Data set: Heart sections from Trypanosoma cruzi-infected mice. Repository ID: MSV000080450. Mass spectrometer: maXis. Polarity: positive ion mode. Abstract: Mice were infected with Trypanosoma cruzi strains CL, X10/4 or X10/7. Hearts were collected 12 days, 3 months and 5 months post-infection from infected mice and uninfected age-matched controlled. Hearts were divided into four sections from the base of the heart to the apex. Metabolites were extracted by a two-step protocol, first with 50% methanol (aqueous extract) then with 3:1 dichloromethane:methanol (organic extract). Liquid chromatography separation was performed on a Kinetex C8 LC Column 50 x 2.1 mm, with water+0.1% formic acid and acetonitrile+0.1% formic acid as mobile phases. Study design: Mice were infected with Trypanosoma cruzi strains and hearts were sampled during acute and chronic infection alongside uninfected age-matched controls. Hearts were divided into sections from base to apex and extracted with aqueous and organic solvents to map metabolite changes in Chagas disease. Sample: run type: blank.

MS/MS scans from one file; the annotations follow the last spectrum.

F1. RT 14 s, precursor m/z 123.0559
> 78.0350	14 C5H4N+ (loss of CH3NO)
> 80.0492	66 C5H6N+ (loss of HNCO)
> 81.0534	3
> 96.0441	17 C5H6NO+ (loss of HCN)
> 105.0413	2
> 123.0563	100 precursor
F2. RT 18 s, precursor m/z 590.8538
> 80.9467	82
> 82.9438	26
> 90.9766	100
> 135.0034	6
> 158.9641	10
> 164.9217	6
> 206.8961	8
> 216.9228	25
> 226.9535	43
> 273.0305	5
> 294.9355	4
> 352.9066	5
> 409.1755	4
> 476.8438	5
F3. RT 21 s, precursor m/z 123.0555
> 78.0323	15
> 80.0498	100 C5H6N+ (loss of HNCO)
> 81.0541	2
> 96.0457	38 C5H6NO+ (loss of HCN)
> 105.0467	3
> 106.0276	4
> 123.0548	71 precursor
F4. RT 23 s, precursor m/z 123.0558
> 74.9312	2
> 78.0338	9 C5H4N+ (loss of CH3NO)
> 79.0383	2
> 80.0493	100 C5H6N+ (loss of HNCO)
> 81.0522	2
> 95.0643	1
> 96.0441	20 C5H6NO+ (loss of HCN)
> 97.0478	2
> 106.0307	2
> 123.0552	54 precursor
F5. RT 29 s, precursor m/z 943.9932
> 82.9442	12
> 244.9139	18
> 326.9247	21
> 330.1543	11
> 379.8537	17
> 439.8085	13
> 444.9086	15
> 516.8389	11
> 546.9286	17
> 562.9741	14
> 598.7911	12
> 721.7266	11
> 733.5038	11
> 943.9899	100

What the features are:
F1 (123.0559): [M+H]+ of C6H6N2O: Nicotinamide, NC(=O)c1cccnc1. Class: Pyridines and derivatives.
Ranked candidates for C6H6N2O [M+H]+: Nicotinamide, NC(=O)c1cccnc1: 0.91 | none of these: 0.09
F2 (590.8538): Unknown.
F3 (123.0555): [M+H]+ of C6H6N2O: Nicotinamide, NC(=O)c1cccnc1. Class: Pyridines and derivatives. Estimated probability 0.91.
Ranked candidates for C6H6N2O [M+H]+: Nicotinamide, NC(=O)c1cccnc1: 0.91 | none of these: 0.09
F4 (123.0558): [M+H]+ of C6H6N2O: Nicotinamide, NC(=O)c1cccnc1. Class: Pyridines and derivatives. Estimated probability 0.90.
Ranked candidates for C6H6N2O [M+H]+: Nicotinamide, NC(=O)c1cccnc1: 0.90 | none of these: 0.10
F5 (943.9932): No annotation.
